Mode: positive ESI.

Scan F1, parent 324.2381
picco 57.034: 9.2 [C3H5O+]; picco 59.050: 100.0 [C3H7O+]; picco 97.065: 8.8 [C6H9O+]; picco 115.076: 42.5 [C6H11O2+]; picco 117.091: 18.7 [C6H13O2+]; picco 124.076: 5.0; picco 309.227: 5.4
What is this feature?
C15H34NO6+; most likely C15H30O6 as [M+NH4]+. No structure assigned. tR 188 s.

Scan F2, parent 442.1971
picco 58.066: 16.7 [C3H8N+]; picco 97.076: 72.5 [C5H9N2+]; picco 111.092: 18.4 [C6H11N2+]; picco 144.081: 17.8 [C10H10N+]; picco 187.087: 13.6 [C11H11N2O+]; picco 201.103: 28.3 [C12H13N2O+]; picco 213.102: 15.3 [C13H13N2O+]; picco 229.121: 49.1 [C13H15N3O+•]; picco 249.123: 19.4 [C13H17N2O3+ (C10H11NO3 lost)]; picco 257.116: 17.3 [C14H15N3O2+•]; picco 263.139: 26.9 [C14H19N2O3+ (C9H9NO3 lost)]; picco 265.118: 100.0 [C13H17N2O4+ (C10H11NO2 lost)]; picco 265.155: 72.6 [C14H21N2O3+ (C9H7NO3 lost)]; picco 266.125: 24.9; picco 270.124: 15.5 [C15H16N3O2+ (C8H12O4 lost)]; picco 277.155: 50.1 [C15H21N2O3+ (C8H7NO3 lost)]; picco 293.113: 14.5; picco 321.144: 36.0 [C16H21N2O5+ (C7H7NO lost)]; picco 396.192: 17.9 [C22H26N3O4+ (CH2O2 lost)]; picco 424.187: 38.7 [C23H26N3O5+ (H2O lost)]; picco 425.189: 12.9; picco 442.197: 73.5 [C23H28N3O6+ (precursor)]
What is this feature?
Composition C23H28N3O6+; not identified further. tR 194 s.

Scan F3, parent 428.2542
picco 58.066: 7.2 [C3H8N+]; picco 70.065: 28.2 [C4H8N+]; picco 97.076: 25.3 [C5H9N2+]; picco 98.084: 71.8; picco 99.092: 7.6 [C5H11N2+]; picco 100.076: 6.3 [C5H10NO+]; picco 101.107: 21.4 [C5H13N2+]; picco 111.092: 21.0 [C6H11N2+]; picco 113.107: 45.3 [C6H13N2+]; picco 114.115: 12.3; picco 124.100: 3.8; picco 137.108: 5.6 [C8H13N2+]; picco 138.115: 3.8; picco 155.118: 48.6 [C8H15N2O+]; picco 156.121: 4.1; picco 161.060: 7.1 [C10H9O2+]; picco 179.070: 14.1 [C10H11O3+]; picco 260.176: 4.5 [C15H22N3O+ (*CN1CCN(CC(=O)Nc2c(C)cccc2C)CC1)]; picco 279.170: 48.9 [C15H23N2O3+ (*CN1CCN(CC(O)COc2ccccc2OC)CC1)]; picco 280.174: 8.0; picco 304.202: 5.6 [C17H26N3O2+ (*CC(O)CN1CCN(CC(=O)Nc2c(C)cccc2C)CC1)]; picco 428.254: 100.0 [C24H34N3O4+ (precursor)]
What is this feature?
[M+H]+, C24H33N3O4, C(Oc1ccccc1OC)C(O)CN1CCN(CC(=O)Nc2c(C)cccc2C)CC1, Ranolazine [level 2]. (Benzenoids / Phenol ethers). tR 195 s.

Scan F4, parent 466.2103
picco 57.984: 4.3; picco 72.081: 5.0 [C4H10N+]; picco 82.103: 4.8; picco 133.087: 8.0; picco 208.152: 7.2; picco 282.158: 9.3 [C12H25KN3O2+ (C12H8O2 lost)]; picco 286.152: 27.1 [C11H25KN3O3+ (C13H8O lost)]; picco 289.074: 5.4 [C16H14KN2O+ (C8H19NO3 lost)]; picco 448.223: 9.5; picco 466.210: 100.0 [C24H33KN3O4+ (precursor)]
Best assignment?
Best structure, with high confidence: Ranolazine, COc1ccccc1OCC(O)CN1CCN(CC(=O)Nc2c(C)cccc2C)CC1 (C24H33N3O4, [M+K]+). Class: Phenol ethers. Another ion of the same compound would help confirm this. tR 196 s.

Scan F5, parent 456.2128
picco 97.076: 83.3 [C5H9N2+]; picco 111.092: 30.1 [C6H11N2+]; picco 123.092: 24.1 [C7H11N2+]; picco 144.081: 32.4 [C10H10N+]; picco 163.075: 37.3 [C10H11O2+]; picco 187.087: 26.1 [C11H11N2O+]; picco 201.103: 45.3 [C12H13N2O+]; picco 213.102: 31.9 [C13H13N2O+]; picco 229.121: 58.2 [C13H15N3O+•]; picco 230.139: 29.1 [C11H20NO4+]; picco 242.129: 33.5 [C14H16N3O+]; picco 263.139: 47.6 [C14H19N2O3+ (C10H11NO3 lost)]; picco 270.124: 53.0 [C15H16N3O2+ (C9H14O4 lost)]; picco 277.155: 59.1 [C15H21N2O3+ (C9H9NO3 lost)]; picco 279.134: 38.5 [C14H19N2O4+ (C10H11NO2 lost)]; picco 291.170: 25.2 [C16H23N2O3+ (C8H7NO3 lost)]; picco 335.124: 58.6 [C16H19N2O6+ (C8H11N lost)]; picco 384.192: 87.3 [C21H26N3O4+ (C3H4O2 lost)]; picco 410.207: 38.2 [C23H28N3O4+ (CH2O2 lost)]; picco 438.202: 100.0 [C24H28N3O5+ (H2O lost)]; picco 439.206: 29.8; picco 456.213: 84.4 [C24H30N3O6+ (precursor)]
What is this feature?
Tentative composition C24H30N3O6+. tR 201 s.

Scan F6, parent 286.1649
picco 97.065: 12.6 [C6H9O+ (C8H15NO4 lost)]; picco 123.081: 12.5 [C8H11O+ (C6H13NO4 lost)]; picco 136.076: 9.2 [C8H10NO+ (C6H14O4 lost)]; picco 148.076: 34.8 [C9H10NO+ (C5H14O4 lost)]; picco 152.070: 12.9 [C8H10NO2+ (C6H14O3 lost)]; picco 161.133: 18.4 [C12H17+ (C2H7NO5 lost)]; picco 164.071: 85.8; picco 166.086: 59.7 [C9H12NO2+ (C5H12O3 lost)]; picco 176.071: 17.7; picco 180.102: 45.1 [C10H14NO2+ (C4H10O3 lost)]; picco 194.082: 51.4; picco 194.118: 14.5 [C11H16NO2+ (C3H8O3 lost)]; picco 210.113: 15.0 [C11H16NO3+ (C3H8O2 lost)]; picco 222.112: 67.0 [C12H16NO3+ (C2H8O2 lost)]; picco 223.116: 15.3; picco 225.149: 13.9 [C13H21O3+ (CH3NO2 lost)]; picco 240.123: 56.0 [C12H18NO4+ (C2H6O lost)]; picco 242.175: 39.0 [C13H24NO3+ (CO2 lost)]; picco 243.159: 54.9 [C13H23O4+ (HNCO lost)]; picco 268.155: 100.0 [C14H22NO4+ (H2O lost)]; picco 269.158: 19.7; picco 286.165: 9.0 [C14H24NO5+ (precursor)]
Identity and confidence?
Composition C14H24NO5+; not identified further. tR 208 s.

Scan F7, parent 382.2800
picco 57.034: 8.8 [C3H5O+]; picco 59.050: 100.0 [C3H7O+]; picco 97.065: 9.1 [C6H9O+]; picco 115.076: 57.4 [C6H11O2+]; picco 117.091: 23.9 [C6H13O2+]; picco 166.086: 4.6 [C9H12NO2+]; picco 175.133: 7.2 [C9H19O3+]; picco 208.097: 15.8; picco 226.107: 14.7; picco 283.133: 4.1
Annotation?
C18H40NO7+; most likely C18H36O7 as [M+NH4]+. No structure assigned. Class: Organooxygen compounds. tR 210 s.

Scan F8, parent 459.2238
picco 99.055: 8.9 [C4H7N2O+]; picco 100.039: 25.2 [C4H6NO2+]; picco 111.092: 7.1 [C6H11N2+]; picco 121.029: 19.6 [C7H5O2+]; picco 126.055: 8.0 [C6H8NO2+]; picco 127.051: 6.2 [C5H7N2O2+]; picco 147.045: 6.5 [C9H7O2+]; picco 149.060: 17.1 [C9H9O2+]; picco 151.075: 7.2 [C9H11O2+]; picco 155.081: 7.6 [C7H11N2O2+]; picco 171.076: 10.2 [C7H11N2O3+]; picco 189.103: 6.5 [C11H13N2O+]; picco 236.092: 24.7 [C12H14NO4+]; picco 265.118: 100.0 [C13H17N2O4+ (C10H14N2O2 lost)]; picco 266.122: 7.8; picco 275.103: 10.9 [C14H15N2O4+ (C9H16N2O2 lost)]; picco 276.106: 7.0; picco 293.113: 35.9 [C14H17N2O5+ (C9H14N2O lost)]; picco 321.108: 58.8 [C15H17N2O6+ (C8H14N2 lost)]; picco 322.112: 7.7; picco 424.187: 44.9 [C23H26N3O5+ (H2O + NH3 lost)]; picco 442.198: 9.0 [C23H28N3O6+ (NH3 lost)]
Identity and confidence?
C23H31N4O6+; most likely C23H27N3O6 as [M+NH4]+. No structure assigned. tR 210 s.

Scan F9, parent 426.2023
picco 70.065: 4.3 [C4H8N+]; picco 83.060: 7.6 [C4H7N2+]; picco 84.068: 9.4; picco 85.076: 10.9 [C4H9N2+]; picco 97.076: 46.6 [C5H9N2+]; picco 111.092: 8.9 [C6H11N2+]; picco 113.071: 10.2 [C5H9N2O+]; picco 121.029: 5.1 [C7H5O2+]; picco 149.060: 5.3 [C9H9O2+]; picco 231.113: 9.5 [C13H15N2O2+ (C10H13NO3 lost)]; picco 249.123: 100.0 [C13H17N2O3+ (C10H11NO2 lost)]; picco 250.131: 25.2 [C13H18N2O3+•]; picco 251.139: 7.2 [C13H19N2O3+ (C10H9NO2 lost)]; picco 272.139: 9.7 [C15H18N3O2+ (C8H10O3 lost)]; picco 274.155: 5.5 [C15H20N3O2+ (C8H8O3 lost)]; picco 277.118: 16.8 [C14H17N2O4+ (C9H11NO lost)]; picco 305.113: 27.0 [C15H17N2O5+ (C8H11N lost)]; picco 306.117: 5.9; picco 316.166: 6.4 [C17H22N3O3+ (C6H6O2 lost)]; picco 426.202: 67.8 [C23H28N3O5+ (precursor)]
What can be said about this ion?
Tentative composition C23H28N3O5+. tR 218 s.

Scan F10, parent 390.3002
picco 81.070: 12.1 [C6H9+]; picco 107.086: 13.6 [C8H11+]; picco 109.101: 11.7 [C8H13+]; picco 125.096: 19.6 [C8H13O+]; picco 145.101: 19.6 [C11H13+]; picco 147.117: 17.2 [C11H15+]; picco 149.023: 44.0 [C8H5O3+]; picco 149.133: 14.8 [C11H17+]; picco 199.149: 11.4 [C15H19+ (C9H21NO3 lost)]; picco 215.179: 17.1 [C16H23+ (C8H17NO3 lost)]; picco 227.143: 25.8; picco 245.154: 32.2 [C16H21O2+ (C8H19NO lost)]; picco 309.258: 98.6 [C23H33+ (CH7NO3 lost)]; picco 310.261: 27.0; picco 319.242: 13.2 [C24H31+ (H9NO3 lost)]; picco 337.252: 56.4 [C24H33O+ (2 H2O + NH3 lost)]; picco 338.256: 16.7; picco 355.263: 98.5 [C24H35O2+ (H2O + NH3 lost)]; picco 356.266: 30.4; picco 372.290: 57.0 [C24H38NO2+ (H2O lost)]; picco 373.293: 17.1; picco 390.300: 100.0 [C24H40NO3+ (precursor)]
Best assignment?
Composition C24H40NO3+; not identified further. Class: Steroids and steroid derivatives. tR 219 s.

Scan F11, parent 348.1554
picco 83.086: 5.3 [C6H11+]; picco 90.977: 4.4; picco 91.890: 5.2; picco 108.081: 8.2 [C7H10N+]; picco 147.117: 5.8 [C11H15+]; picco 192.102: 5.3 [C11H14NO2+ (C6H8N2O3 lost)]; picco 196.097: 27.9 [C10H14NO3+ (C7H8N2O2 lost)]; picco 224.128: 100.0 [C12H18NO3+ (C5H4N2O2 lost)]; picco 225.066: 4.4; picco 225.132: 8.4; picco 236.044: 5.1; picco 239.081: 9.4 [C14H11N2O2+ (C3H11NO3 lost)]; picco 257.092: 58.0 [C14H13N2O3+ (C3H9NO2 lost)]; picco 257.128: 11.9 [C15H17N2O2+ (C2H5NO3 lost)]; picco 258.095: 10.4; picco 271.107: 6.4 [C15H15N2O3+ (C2H7NO2 lost)]; picco 285.124: 5.8 [C16H17N2O3+ (CH5NO2 lost)]; picco 295.226: 5.4; picco 299.103: 28.0 [C16H15N2O4+ (CH7NO lost)]; picco 300.105: 5.1; picco 303.170: 5.9
Best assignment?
Composition C17H22N3O5+; not identified further. Another ion of the same compound would help confirm this. tR 224 s.

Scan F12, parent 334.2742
picco 58.066: 11.0 [C3H8N+]; picco 90.977: 3.0; picco 91.054: 38.2 [C7H7+]; picco 92.058: 2.8; picco 95.085: 2.5 [C7H11+]; picco 97.065: 5.6 [C6H9O+]; picco 101.060: 2.1 [C5H9O2+]; picco 111.022: 1.7; picco 113.060: 2.5 [C6H9O2+]; picco 122.060: 1.8 [C7H8NO+]; picco 138.092: 4.7 [C8H12NO+ (C13H24O lost)]; picco 140.038: 2.4; picco 150.055: 3.6 [C8H8NO2+ (C13H28 lost)]; picco 235.169: 1.8 [C15H23O2+ (C6H13N lost)]; picco 242.211: 24.2 [C14H28NO2+ (C7H8 lost)]; picco 243.215: 3.4; picco 268.080: 1.7; picco 289.154: 12.8; picco 290.157: 1.7; picco 334.274: 100.0 [C21H36NO2+ (precursor)]
Identity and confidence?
C21H36NO2+; most likely C21H36NO2 as [M]+. No structure assigned. Class: Benzene and substituted derivatives. tR 228 s.
Possible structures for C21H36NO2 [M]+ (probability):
20% C[N+](C)(CCCCCCCCCCCC(=O)O)Cc1ccccc1 (in silico)
80% something else

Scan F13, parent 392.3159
picco 81.070: 25.6 [C6H9+]; picco 83.086: 11.8 [C6H11+]; picco 95.085: 25.8 [C7H11+]; picco 107.086: 21.2 [C8H11+]; picco 109.101: 24.9 [C8H13+]; picco 119.086: 12.0 [C9H11+]; picco 121.101: 19.6 [C9H13+]; picco 133.101: 15.4 [C10H13+]; picco 135.117: 25.8 [C10H15+]; picco 147.117: 24.0 [C11H15+]; picco 149.133: 22.7 [C11H17+]; picco 161.132: 20.5 [C12H17+]; picco 163.148: 15.5 [C12H19+]; picco 175.148: 14.9 [C13H19+]; picco 215.179: 19.8 [C16H23+ (C8H19NO3 lost)]; picco 221.154: 12.4 [C14H21O2+ (C10H21NO lost)]; picco 247.169: 16.1 [C16H23O2+ (C8H19NO lost)]; picco 357.279: 77.2 [C24H37O2+ (H2O + NH3 lost)]; picco 358.282: 23.2; picco 374.305: 100.0 [C24H40NO2+ (H2O lost)]; picco 375.308: 29.6; picco 392.316: 29.6 [C24H42NO3+ (precursor)]
What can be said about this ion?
Composition C24H42NO3+; not identified further. Class: Steroids and steroid derivatives. tR 232 s.

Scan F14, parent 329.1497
picco 91.889: 6.8; picco 188.071: 9.1 [C11H10NO2+ (C7H11NO2 lost)]; picco 237.102: 6.8 [C15H13N2O+ (C3H8O3 lost)]; picco 238.110: 4.3; picco 265.097: 18.0 [C16H13N2O2+ (C2H8O2 lost)]; picco 297.123: 100.0 [C17H17N2O3+ (CH4O lost)]; picco 298.127: 20.0; picco 329.150: 62.2 [C18H21N2O4+ (precursor)]
Identity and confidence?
C18H21N2O4+; most likely C18H20N2O4 as [M+H]+. No structure assigned. tR 232 s.

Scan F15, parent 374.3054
picco 81.070: 8.8 [C6H9+]; picco 90.977: 8.1; picco 91.890: 6.8; picco 93.070: 8.4 [C7H9+]; picco 95.086: 11.5 [C7H11+]; picco 105.070: 6.7 [C8H9+]; picco 107.086: 8.7 [C8H11+]; picco 109.101: 6.3 [C8H13+]; picco 121.101: 6.1 [C9H13+]; picco 133.101: 6.3 [C10H13+]; picco 135.117: 12.7 [C10H15+]; picco 147.117: 5.3 [C11H15+]; picco 159.117: 5.2 [C12H15+]; picco 161.133: 9.6 [C12H17+]; picco 175.148: 6.6 [C13H19+ (C11H21NO2 lost)]; picco 215.180: 6.2 [C16H23+ (C8H17NO2 lost)]; picco 221.153: 5.0; picco 247.170: 4.6 [C16H23O2+ (C8H17N lost)]; picco 261.185: 6.6 [C17H25O2+ (C7H15N lost)]; picco 357.278: 18.4 [C24H37O2+ (NH3 lost)]; picco 358.282: 5.8; picco 374.305: 100.0 [C24H40NO2+ (precursor)]
Best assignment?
Composition C24H40NO2+; not identified further. Class: Steroids and steroid derivatives. tR 234 s.

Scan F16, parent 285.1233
picco 55.035: 2.9; picco 69.957: 3.6; picco 80.948: 11.7; picco 82.945: 3.7; picco 121.101: 6.1 [C9H13+ (C7H4N2O3 lost)]; picco 123.938: 3.4; picco 160.039: 5.4 [C9H6NO2+ (C7H11NO lost)]; picco 164.071: 11.4 [C9H10NO2+ (C7H7NO lost)]; picco 167.958: 3.4; picco 192.066: 49.4 [C10H10NO3+ (C6H7N lost)]; picco 193.070: 6.2; picco 202.087: 3.6 [C12H12NO2+ (C4H5NO lost)]; picco 233.118: 3.4; picco 253.098: 4.8 [C15H13N2O2+ (CH4O lost)]; picco 264.294: 3.5; picco 285.123: 100.0 [C16H17N2O3+ (precursor)]
What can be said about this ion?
C16H17N2O3+; most likely C16H16N2O3 as [M+H]+. No structure assigned. tR 240 s.

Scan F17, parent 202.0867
picco 81.070: 0.5 [C6H9+ (C6H3NO2 lost)]; picco 95.086: 0.9; picco 109.065: 0.6 [C7H9O+ (C5H3NO lost)]; picco 123.117: 0.5; picco 128.144: 1.9; picco 131.975: 0.6; picco 132.970: 1.0; picco 139.982: 0.5; picco 142.065: 4.6 [C10H8N+ (C2H4O2 lost)]; picco 143.069: 0.9; picco 170.060: 10.4 [C11H8NO+ (CH4O lost)]; picco 171.063: 1.3; picco 178.975: 0.6; picco 202.087: 100.0 [C12H12NO2+ (precursor)]
Annotation?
Composition C12H12NO2+; not identified further. tR 241 s.

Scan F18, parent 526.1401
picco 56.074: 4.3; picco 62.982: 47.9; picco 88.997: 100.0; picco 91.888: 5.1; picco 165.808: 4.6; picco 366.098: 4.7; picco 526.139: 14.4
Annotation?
No annotation. tR 249 s.

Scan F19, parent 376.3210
picco 67.055: 7.8 [C5H7+]; picco 81.070: 35.7 [C6H9+]; picco 83.086: 15.2 [C6H11+]; picco 95.086: 38.2 [C7H11+]; picco 107.086: 15.7 [C8H11+]; picco 109.101: 28.9 [C8H13+]; picco 121.101: 23.6 [C9H13+]; picco 123.117: 12.9 [C9H15+]; picco 135.117: 38.6 [C10H15+]; picco 149.133: 43.8 [C11H17+]; picco 163.148: 25.8 [C12H19+]; picco 177.164: 14.7 [C13H21+ (C11H21NO2 lost)]; picco 181.122: 8.5 [C11H17O2+ (C13H25N lost)]; picco 189.164: 9.4 [C14H21+ (C10H21NO2 lost)]; picco 195.138: 20.4 [C12H19O2+ (C12H23N lost)]; picco 203.180: 9.1 [C15H23+ (C9H19NO2 lost)]; picco 209.154: 10.3 [C13H21O2+ (C11H21N lost)]; picco 249.185: 13.5 [C16H25O2+ (C8H17N lost)]; picco 263.200: 11.6 [C17H27O2+ (C7H15N lost)]; picco 359.294: 54.9 [C24H39O2+ (NH3 lost)]; picco 360.298: 14.5; picco 376.321: 100.0 [C24H42NO2+ (precursor)]
Identity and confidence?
Composition C24H42NO2+; not identified further. Class: Steroids and steroid derivatives. tR 253 s.

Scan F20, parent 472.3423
picco 64.978: 16.1; picco 91.888: 7.6; picco 93.070: 8.0 [C7H9+]; picco 99.080: 7.7 [C6H11O+]; picco 121.029: 7.2 [C7H5O2+]; picco 123.081: 7.2 [C8H11O+]; picco 133.102: 7.9 [C10H13+]; picco 142.087: 14.4 [C7H12NO2+]; picco 147.118: 12.0 [C11H15+]; picco 149.060: 6.6 [C9H9O2+]; picco 159.117: 8.2 [C12H15+]; picco 161.132: 66.5 [C12H17+]; picco 162.136: 7.4; picco 194.144: 6.7; picco 198.113: 8.3 [C10H16NO3+]; picco 200.952: 12.1; picco 255.211: 50.1 [C19H27+]; picco 256.214: 12.8; picco 273.221: 100.0 [C19H29O+ (C10H17NO3 lost)]; picco 274.225: 10.7; picco 350.005: 7.2; picco 472.342: 12.5 [C29H46NO4+ (precursor)]
Annotation?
Composition C29H46NO4+; not identified further. Class: Steroids and steroid derivatives. tR 260 s.

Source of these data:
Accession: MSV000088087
